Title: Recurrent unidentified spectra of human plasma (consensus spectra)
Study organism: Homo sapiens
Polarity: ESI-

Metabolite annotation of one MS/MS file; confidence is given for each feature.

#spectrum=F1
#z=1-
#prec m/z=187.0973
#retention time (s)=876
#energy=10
125.0967, 3.7 C8H13O- (loss of CH2O3)
125.8725, 1.1
129.0552, 0.7 C6H9O3- (loss of C3H6O)
142.9132, 0.6
142.9437, 1.6
143.1072, 3.6 C8H15O2- (loss of CO2)
143.9510, 2.1
158.8923, 0.5
159.8932, 0.9
171.9460, 1.3
187.0970, 100.0 C9H15O4- precursor
Ion formula C9H15O4-; adduct and structure open.
Chance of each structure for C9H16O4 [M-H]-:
- Azelaic acid, O=C(O)CCCCCCCC(=O)O (0.14)
- 2-propan-2-ylhexanedioic acid, CC(C)C(CCCC(=O)O)C(=O)O (0.04)
- 2-tert-butyl-2-methylbutanedioic acid, CC(C)(C)C(C)(CC(=O)O)C(=O)O (0.04)
- none of these (0.78)

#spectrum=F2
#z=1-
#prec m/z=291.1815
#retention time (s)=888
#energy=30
59.0133, 3.4 C2H3O2-
100.0034, 4.6
101.0602, 4.2 C5H9O2-
113.0602, 4.2 C6H9O2-
141.0913, 3.1 C8H13O2-
157.0866, 19.2 C8H13O3-
171.1022, 7.9 C9H15O3-
183.1023, 4.7
187.0972, 21.5 C9H15O4-
199.0972, 8.9
201.1129, 4.6 C10H17O4- (loss of C4H10O2)
237.1490, 3.6 C14H21O3- (loss of 3 H2O)
273.1706, 23.3 C14H25O5- (loss of H2O)
291.1811, 100.0 C14H27O6- precursor
C14H27O6-; most likely C14H28O6 as [M-H]-. No structure assigned.

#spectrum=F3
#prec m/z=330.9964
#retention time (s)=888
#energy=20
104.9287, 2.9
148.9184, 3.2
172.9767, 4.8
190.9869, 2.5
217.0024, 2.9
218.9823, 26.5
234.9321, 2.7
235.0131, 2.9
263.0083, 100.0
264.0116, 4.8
Unassigned.
